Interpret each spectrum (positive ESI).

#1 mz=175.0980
83.061 12.21% "C4H7N2+"; 92.037 2.72%; 93.045 19.18% "C5H5N2+"; 107.061 12.01% "C6H7N2+"; 111.055 5.34%; 122.072 3.22% "C6H8N3+"; 134.072 52.49% "C7H8N3+"; 135.079 36.08% "C7H9N3+•"; 148.087 15.86% "C8H10N3+"; 175.098 100.00% "C9H11N4+ (precursor)".
Ion formula C9H11N4+; adduct and structure open. Estimated probability 0.97. RT = 11.6 min

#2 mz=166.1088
124.087 16.28% "C6H10N3+"; 125.082 100.00% "C5H9N4+"; 149.082 18.05% "C7H9N4+"; 166.109 32.71% "C7H12N5+ (precursor)".
Ion formula C7H12N5+; adduct and structure open. Estimated probability 1.00. RT = 11.3 min

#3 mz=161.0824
79.029 18.29% "C4H3N2+"; 93.045 20.18% "C5H5N2+"; 95.061 3.44%; 107.061 3.07%; 119.061 3.69%; 120.056 59.42% "C6H6N3+"; 121.064 94.78% "C6H7N3+•"; 134.071 14.66% "C7H8N3+"; 138.066 12.11%; 161.082 100.00% "C8H9N4+ (precursor)".
Ion formula C8H9N4+; adduct and structure open. Estimated probability 1.00. RT = 11.6 min

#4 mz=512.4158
89.060 100.00% "C4H9O2+"; 133.086 86.13% "C6H13O3+"; 142.159 7.67%; 170.118 15.31% "C9H16NO2+"; 172.133 7.03% "C9H18NO2+"; 177.112 21.11% "C8H17O4+"; 202.144 4.92% "C10H20NO3+"; 239.149 4.69% "C10H23O6+"; 283.175 4.42% "C12H27O7+"; 327.202 57.67% "C14H31O8+".
Likely formula C26H54O8 ([M+NH4]+, ion C26H58NO8+). Estimated probability 0.94. RT = 10.9 min.
Possible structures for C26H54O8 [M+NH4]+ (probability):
  Dodecylheptaglycol, CCCCCCCCCCCCOCCOCCOCCOCCOCCOCCOCCO: 30%
  CCCCCCCCCCC(C)OCCOCCOCCOCCOCCOCCOCCO (in silico): 5%
  not listed: 65%

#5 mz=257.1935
77.006 5.51% "C2H5OS+"; 81.070 9.71% "C6H9+"; 83.086 5.58% "C6H11+"; 95.086 13.44% "C7H11+"; 97.101 5.89% "C7H13+"; 109.101 10.60% "C8H13+"; 111.117 4.53% "C8H15+"; 123.117 7.09% "C9H15+"; 137.133 4.03% "C10H17+"; 257.193 100.00% "C15H29OS+ (precursor)".
Ion formula C15H29OS+; adduct and structure open. Estimated probability 0.95. RT = 10.3 min

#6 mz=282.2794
81.070 23.48% "C6H9+"; 83.086 40.43% "C6H11+"; 95.086 29.82% "C7H11+"; 97.101 36.14% "C7H13+"; 111.117 17.38% "C8H15+"; 121.101 17.96% "C9H13+"; 135.117 22.58% "C10H15+"; 247.242 33.32% "C18H31+"; 265.253 30.53% "C18H33O+"; 282.279 100.00% "C18H36NO+ (precursor)".
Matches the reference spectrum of FA 18:1 amide: C18H35NO, ion [M+H]+. RT = 11.3 min

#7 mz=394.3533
85.101 48.75% "C6H13+"; 89.060 92.77%; 107.070 6.98% "C4H11O3+"; 133.086 53.71%; 151.097 10.82% "C6H15O4+"; 177.112 13.17%; 195.123 100.00% "C8H19O5+"; 321.225 8.45%; 377.327 79.05% "C21H45O5+"; 394.349 46.66% "C21H48NO5+ (precursor)".
Likely formula C21H44O5 ([M+NH4]+, ion C21H48NO5+). Estimated probability 0.99. RT = 10.9 min.
Possible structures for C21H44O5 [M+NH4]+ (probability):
  2-[2-[2-(2-tridecoxyethoxy)ethoxy]ethoxy]ethanol, CCCCCCCCCCCCCOCCOCCOCCOCCO: 39%
  2-[2-[2-[2-(11-methyldodecoxy)ethoxy]ethoxy]ethoxy]ethanol, CC(C)CCCCCCCCCCOCCOCCOCCOCCO: 11%
  CCCCCCCCCC(C)CCOCCOCCOCCOCCO (in silico): 3%
  not listed: 47%

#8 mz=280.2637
81.070 71.39% "C6H9+"; 83.086 41.00% "C6H11+"; 95.086 87.16% "C7H11+"; 97.101 31.95% "C7H13+"; 109.101 58.55% "C8H13+"; 121.101 28.22% "C9H13+"; 133.101 32.61% "C10H13+"; 245.227 60.69% "C18H29+"; 263.237 62.29% "C18H31O+"; 280.263 100.00% "C18H34NO+ (precursor)".
Ion formula C18H34NO+; adduct and structure open. Estimated probability 0.99. RT = 11.1 min

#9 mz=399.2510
83.086 22.45% "C6H11+"; 98.984 17.16% "H4O4P+"; 101.096 24.58% "C6H13O+ (*CCOCCCC)"; 125.000 6.10% "C2H6O4P+"; 143.011 16.58% "C2H8O5P+"; 199.073 100.00% "C6H16O5P+"; 225.089 2.31% "C8H18O5P+"; 243.100 3.10% "C8H20O6P+"; 299.162 39.94% "C12H28O6P+ (*OP(=O)(OCCOCCCC)OCCOCCCC)"; 399.253 6.74% "C18H40O7P+ (precursor)".
C18H39O7P, seen as [M+H]+. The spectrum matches Tri(butoxyethyl)phosphate, C(COCCCC)OP(=O)(OCCOCCCC)OCCOCCCC (MSI level 2). RT = 10.5 min

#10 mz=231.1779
77.006 10.98% "C2H5OS+"; 83.086 10.53% "C6H11+"; 85.101 3.44% "C6H13+"; 87.026 3.74% "C4H7S+"; 91.021 3.88% "C3H7OS+"; 95.086 3.15% "C7H11+"; 97.101 9.23% "C7H13+"; 111.117 4.34% "C8H15+"; 147.084 3.35% "C7H15OS+"; 231.178 100.00% "C13H27OS+ (precursor)".
Likely formula C13H26OS ([M+H]+, ion C13H27OS+). Estimated probability 0.96. RT = 10.0 min

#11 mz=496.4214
87.044 2.28%; 89.060 100.00%; 107.070 2.18%; 133.086 69.14%; 177.112 19.06%; 195.123 4.61% "C8H19O5+"; 239.149 3.99%; 283.175 59.47% "C12H27O7+".
Likely formula C26H54O7 ([M+NH4]+, ion C26H58NO7+). Estimated probability 0.92. RT = 11.4 min.
Possible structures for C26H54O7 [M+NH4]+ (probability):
  3,6,9,12,15,18-Hexaoxadotriacontan-1-ol, CCCCCCCCCCCCCCOCCOCCOCCOCCOCCOCCO: 30%
  CCCCCCCCCCCCC(C)OCCOCCOCCOCCOCCOCCO (in silico): 7%
  not listed: 63%

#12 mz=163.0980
81.045 39.16% "C4H5N2+"; 82.053 43.09%; 95.060 10.58% "C5H7N2+"; 97.076 11.17% "C5H9N2+"; 121.076 4.33% "C7H9N2+"; 122.071 95.31% "C6H8N3+"; 123.079 42.70% "C6H9N3+•"; 136.087 29.74% "C7H10N3+"; 140.082 25.22%; 163.098 100.00% "C8H11N4+ (precursor)".
Ion formula C8H11N4+; adduct and structure open. Estimated probability 1.00. RT = 11.8 min

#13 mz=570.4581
87.044 4.59% "C4H7O2+"; 89.060 100.00% "C4H9O2+"; 133.086 69.34% "C6H13O3+"; 177.112 19.59% "C8H17O4+"; 221.139 3.35%; 223.065 2.13%; 283.175 3.62%; 299.062 2.33%; 327.202 2.81%; 371.228 31.86% "C16H35O9+".
Likely formula C29H60O9 ([M+NH4]+, ion C29H64NO9+). Class: Organooxygen compounds. Estimated probability 0.96. RT = 11.1 min.
Possible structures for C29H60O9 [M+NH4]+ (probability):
  CCCCCCCCCCCC(C)OCCOCCOCCOCCOCCOCCOCCOCCO: 26%
  CCCCCCCCCCCCCOCCOCCOCCOCCOCCOCCOCCOCCO: 14%
  CCCCCCCCCCC(CC)OCCOCCOCCOCCOCCOCCOCCOCCO (in silico): 4%
  CCCCCCC(CCCCCC)OCCOCCOCCOCCOCCOCCOCCOCCO (in silico): 3%
  not listed: 53%

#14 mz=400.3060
89.060 34.74%; 93.070 5.66% "C7H9+"; 121.065 49.71% "C8H9O+"; 133.086 18.76%; 165.091 34.64% "C10H13O2+"; 199.073 8.44%; 209.117 9.52% "C12H17O3+"; 233.190 13.20%; 271.154 100.00% "C14H23O5+"; 383.280 10.30% "C22H39O5+".
Ion formula C22H42NO5+; adduct and structure open. Estimated probability 1.00. RT = 10.5 min

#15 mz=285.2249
77.006 5.59% "C2H5OS+"; 81.070 10.23% "C6H9+"; 83.086 8.40% "C6H11+"; 95.086 13.20% "C7H11+"; 97.101 8.02% "C7H13+"; 109.101 9.97% "C8H13+"; 111.117 4.08% "C8H15+"; 123.117 6.29% "C9H15+"; 137.133 2.94% "C10H17+"; 285.225 100.00% "C17H33OS+ (precursor)".
Likely formula C17H32OS ([M+H]+, ion C17H33OS+). Estimated probability 0.91. RT = 11.0 min

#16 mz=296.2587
81.070 62.22% "C6H9+"; 83.086 35.57% "C6H11+"; 93.070 37.50% "C7H9+"; 95.086 57.10% "C7H11+"; 107.086 35.87% "C8H11+"; 109.101 39.45% "C8H13+"; 121.101 44.39% "C9H13+"; 135.117 46.40% "C10H15+"; 153.128 73.96% "C10H17O+"; 279.232 100.00% "C18H31O2+".
Ion formula C18H34NO2+; adduct and structure open. Estimated probability 1.00. RT = 10.4 min

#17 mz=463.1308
91.057 14.62% "C4H11S+"; 167.056 16.33%; 223.064 63.82%; 225.043 56.25%; 227.022 11.57%; 281.051 11.55%; 283.031 10.68% "C15H9NO3S+•"; 285.010 15.31%; 299.062 100.00% "C16H13NO3S+•"; 355.070 18.93% "C19H10F3N2O2+".
C23H25F3N2O5S, [M+H-2H2O]+, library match (level 2). SMILES CC1CN(c2ccc(OC(F)(F)F)cc2)CC(C)N1S(=O)(=O)c1cccc2c1CC(C(=O)O)C2. RT = 11.0 min

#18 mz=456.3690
117.091 2.45%; 131.107 15.81% "C7H15O2+"; 163.112 3.42%; 207.159 32.89% "C10H23O4+"; 233.190 100.00% "C16H25O+".
Tentative composition C26H50NO5+. Estimated probability 0.81. RT = 11.5 min

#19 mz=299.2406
77.006 5.59% "C2H5OS+"; 81.070 9.51% "C6H9+"; 83.086 10.54% "C6H11+"; 95.086 12.65% "C7H11+"; 97.101 10.49% "C7H13+"; 109.101 11.13% "C8H13+"; 111.117 6.14% "C8H15+"; 123.117 7.28% "C9H15+"; 137.133 4.59% "C10H17+"; 299.241 100.00% "C18H35OS+ (precursor)".
Likely formula C18H34OS ([M+H]+, ion C18H35OS+). Estimated probability 0.91. RT = 11.1 min

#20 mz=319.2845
85.101 20.48% "C6H13+"; 89.060 100.00%; 97.101 2.10% "C7H13+"; 107.070 5.65% "C4H11O3+"; 133.086 19.54%; 151.097 30.79% "C6H15O4+"; 189.073 2.10%; 269.227 2.14%.
[M+H]+ of C18H38O4. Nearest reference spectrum Triethylene Glycol Monododecyl Ether, CCCCCCCCCCCCOCCOCCOCCO; the fit is partial, so an isomer is as likely. Branching and double-bond position are not determined by this spectrum. RT = 11.0 min

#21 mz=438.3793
85.101 42.48% "C6H13+"; 89.060 100.00%; 103.039 5.51% "C4H7O3+"; 103.075 3.90%; 133.086 73.05%; 151.097 6.04% "C6H15O4+"; 177.112 13.24%; 195.123 5.55% "C8H19O5+"; 239.149 50.98% "C10H23O6+"; 421.353 44.90% "C23H49O6+".
Likely formula C23H48O6 ([M+NH4]+, ion C23H52NO6+). Estimated probability 0.99. RT = 10.9 min.
Possible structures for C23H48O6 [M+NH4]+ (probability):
  2-[2-[2-[2-(2-tridecoxyethoxy)ethoxy]ethoxy]ethoxy]ethanol, CCCCCCCCCCCCCOCCOCCOCCOCCOCCO: 30%
  not listed: 70%

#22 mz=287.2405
77.006 7.14% "C2H5OS+"; 81.070 3.04% "C6H9+"; 83.086 11.38% "C6H11+"; 85.101 4.55% "C6H13+"; 87.026 3.89% "C4H7S+"; 91.021 3.29% "C3H7OS+"; 95.086 3.26% "C7H11+"; 97.101 11.02% "C7H13+"; 111.117 4.37% "C8H15+"; 287.241 100.00% "C17H35OS+ (precursor)".
Likely formula C17H34OS ([M+H]+, ion C17H35OS+). Estimated probability 0.95. RT = 11.1 min

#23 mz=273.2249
77.006 8.92% "C2H5OS+"; 83.086 13.38% "C6H11+"; 85.101 5.98% "C6H13+"; 91.021 4.39% "C3H7OS+"; 97.101 12.59% "C7H13+"; 105.037 3.86% "C4H9OS+"; 111.117 5.84% "C8H15+"; 119.053 3.64% "C5H11OS+"; 147.084 3.97% "C7H15OS+"; 273.225 100.00% "C16H33OS+ (precursor)".
Likely formula C16H32OS ([M+H]+, ion C16H33OS+). Estimated probability 0.90. RT = 10.8 min

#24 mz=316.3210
85.101 7.56% "C6H13+"; 88.076 56.35%; 106.086 100.00%; 255.227 3.51%; 298.303 3.60%.
Ion formula C19H42NO2+; adduct and structure open. Estimated probability 1.00. RT = 9.7 min

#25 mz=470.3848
117.091 3.31%; 131.107 26.07% "C7H15O2+"; 135.081 3.33%; 149.096 5.36% "C10H13O+"; 163.112 24.69% "C11H15O+"; 177.128 23.52% "C12H17O+"; 191.143 9.94% "C13H19O+"; 205.159 2.62%; 207.159 34.86% "C10H23O4+"; 247.206 100.00% "C17H27O+".
Tentative composition C27H52NO5+. This ion alone may not settle the call. Estimated probability 0.71. RT = 11.8 min

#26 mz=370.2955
85.101 20.74% "C6H13+"; 89.060 28.47%; 93.070 8.44% "C7H9+"; 95.049 4.18% "C6H7O+"; 121.065 76.51% "C8H9O+"; 133.086 18.47%; 139.075 6.74% "C8H11O2+"; 147.080 4.21% "C10H11O+"; 165.091 54.25% "C10H13O2+"; 227.128 100.00% "C12H19O4+".
Likely formula C21H36O4 ([M+NH4]+, ion C21H40NO4+). Estimated probability 0.99. RT = 10.8 min.
Possible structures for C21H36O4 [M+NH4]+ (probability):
  CCCCCCC(C)(C)c1ccc(OCCOCCOCCO)cc1: 29%
  not listed: 71%

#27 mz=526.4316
87.044 2.68%; 89.060 100.00%; 91.058 2.40%; 133.086 77.59%; 177.112 18.30%; 221.138 2.72%; 239.149 4.68% "C10H23O6+"; 283.176 3.96%; 327.202 44.75% "C14H31O8+".
Likely formula C27H56O8 ([M+NH4]+, ion C27H60NO8+). Class: Organooxygen compounds. Estimated probability 0.99. RT = 11.1 min.
Possible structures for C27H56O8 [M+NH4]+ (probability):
  CCCCCCCCCCCCCOCCOCCOCCOCCOCCOCCOCCO: 19%
  CCCCCCCCCCCC(C)OCCOCCOCCOCCOCCOCCOCCO (in silico): 10%
  not listed: 71%

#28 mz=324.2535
81.070 12.72% "C6H9+"; 83.086 26.82% "C6H11+"; 100.039 15.70% "C4H6NO2+"; 100.112 67.83% "C6H14N+"; 127.075 45.28% "C7H11O2+"; 156.102 81.40% "C8H14NO2+"; 169.086 13.40% "C9H13O3+"; 182.118 13.11% "C10H16NO2+"; 238.180 100.00% "C14H24NO2+"; 283.209 79.39%.
Likely formula C19H33NO3 ([M+H]+, ion C19H34NO3+). Estimated probability 0.92. RT = 10.7 min

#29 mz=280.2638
81.070 92.18% "C6H9+"; 83.086 48.84% "C6H11+"; 95.086 100.00% "C7H11+"; 97.101 37.18% "C7H13+"; 109.101 65.50% "C8H13+"; 123.117 33.12% "C9H15+"; 133.101 35.61% "C10H13+"; 245.227 60.53% "C18H29+"; 263.237 55.17% "C18H31O+"; 280.263 38.44% "C18H34NO+ (precursor)".
Ion formula C18H34NO+; adduct and structure open. Class: Fatty Acyls. Estimated probability 0.99. RT = 10.7 min

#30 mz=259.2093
77.006 11.58% "C2H5OS+"; 81.070 4.03% "C6H9+"; 83.086 11.27% "C6H11+"; 85.101 3.11% "C6H13+"; 87.026 3.31% "C4H7S+"; 91.021 2.29% "C3H7OS+"; 95.086 3.56% "C7H11+"; 97.101 10.07% "C7H13+"; 111.117 3.42% "C8H15+"; 259.209 100.00% "C15H31OS+ (precursor)".
Likely formula C15H30OS ([M+H]+, ion C15H31OS+). Estimated probability 0.92. RT = 10.8 min

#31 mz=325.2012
111.044 4.80% "C6H7O2+"; 153.055 7.74% "C8H9O3+"; 181.050 5.04% "C9H9O4+"; 191.107 5.27% "C12H15O2+"; 209.117 100.00% "C12H17O3+"; 219.102 2.87%; 237.112 95.90% "C13H17O4+"; 269.138 21.03% "C14H21O5+"; 293.175 8.62% "C17H25O4+"; 325.203 4.29% "C18H29O5+ (precursor)".
Tentative composition C18H29O5+. Estimated probability 0.84. RT = 10.2 min

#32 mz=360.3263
85.101 7.94% "C6H13+"; 114.091 16.74% "C6H12NO+"; 114.128 47.66% "C7H16N+"; 135.080 5.61% "C9H11O+"; 149.096 2.94% "C10H13O+"; 163.112 12.32% "C11H15O+"; 177.127 13.78% "C12H17O+"; 191.143 4.44% "C13H19O+"; 247.206 33.08% "C17H27O+"; 360.326 100.00% "C24H42NO+ (precursor)".
Likely formula C24H41NO ([M+H]+, ion C24H42NO+). Estimated probability 0.73. RT = 9.7 min

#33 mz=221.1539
107.086 9.54% "C8H11+"; 119.086 5.51% "C9H11+"; 137.096 4.31% "C9H13O+"; 147.081 5.33% "C10H11O+"; 153.091 24.05% "C9H13O2+"; 165.091 30.54% "C10H13O2+"; 179.143 7.84% "C12H19O+"; 193.159 33.08% "C13H21O+"; 203.143 11.40% "C14H19O+"; 221.154 100.00% "C14H21O2+ (precursor)".
Ion formula C14H21O2+; adduct and structure open. Estimated probability 1.00. RT = 10.6 min

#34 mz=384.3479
81.070 14.98% "C6H9+"; 83.086 20.46% "C6H11+"; 95.086 20.53% "C7H11+"; 97.101 22.58% "C7H13+"; 109.101 18.05% "C8H13+"; 135.117 17.74% "C10H15+"; 303.306 19.57% "C22H39+"; 321.315 25.12% "C22H41O+"; 338.342 100.00% "C22H44NO+"; 339.273 15.61%.
Likely formula C23H45NO3 ([M+H]+, ion C23H46NO3+). Estimated probability 0.97. RT = 11.5 min.
Possible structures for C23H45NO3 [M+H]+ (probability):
  23-amino-23-oxotricosanoic acid, NC(=O)CCCCCCCCCCCCCCCCCCCCCC(=O)O: 14%
  not listed: 86%

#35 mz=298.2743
81.070 100.00% "C6H9+"; 83.086 73.81% "C6H11+"; 95.086 69.67% "C7H11+"; 97.101 85.17% "C7H13+"; 109.101 55.68% "C8H13+"; 119.086 68.66% "C9H11+"; 123.117 65.36% "C9H15+"; 141.127 98.06% "C9H17O+"; 245.227 54.40% "C18H29+"; 263.237 51.50% "C18H31O+".
Ion formula C18H36NO2+; adduct and structure open. Estimated probability 1.00. RT = 10.5 min

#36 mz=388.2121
81.070 2.45%; 95.086 3.66%; 105.034 29.93% "C7H5O+"; 107.086 2.10%; 109.101 3.21%; 121.101 2.01%; 163.076 100.00% "C10H11O2+"; 343.209 3.84%.
Ion formula C22H30NO5+; adduct and structure open. Estimated probability 0.98. RT = 10.5 min

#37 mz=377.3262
83.086 3.43%; 85.101 42.16% "C6H13+"; 89.060 100.00%; 97.101 2.54%; 107.070 6.45% "C4H11O3+"; 133.086 53.52%; 151.097 10.35% "C6H15O4+"; 177.112 10.00%; 195.123 65.09% "C8H19O5+"; 377.324 11.32% "C21H45O5+ (precursor)".
Ion formula C21H45O5+; adduct and structure open. Estimated probability 1.00. RT = 11.0 min

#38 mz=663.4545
327.078 23.41%; 383.141 41.41% "C22H24O4P+"; 439.204 61.47% "C26H32O4P+"; 495.267 100.00% "C30H40O4P+"; 551.329 46.04% "C34H48O4P+"; 607.392 35.25% "C38H56O4P+"; 663.453 8.11% "C42H64O4P+ (precursor)".
Tris(2,4-di-tert-butylphenyl)phosphate, C42H63O4P, [M+H]+, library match (level 2). SMILES CC(C)(C)c1ccc(OP(=O)(Oc2ccc(C(C)(C)C)cc2C(C)(C)C)Oc2ccc(C(C)(C)C)cc2C(C)(C)C)c(C(C)(C)C)c1. RT = 11.5 min

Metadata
Source given for the study: environmental samples
Acquired on: Q Exactive
Study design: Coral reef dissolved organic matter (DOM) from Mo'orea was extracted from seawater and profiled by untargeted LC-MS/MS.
Material: seawater DOM (PPL extract)
Setting: coral reef, Mo'orea
Method: Q Exactive LC-MS/MS, PPL extract
Data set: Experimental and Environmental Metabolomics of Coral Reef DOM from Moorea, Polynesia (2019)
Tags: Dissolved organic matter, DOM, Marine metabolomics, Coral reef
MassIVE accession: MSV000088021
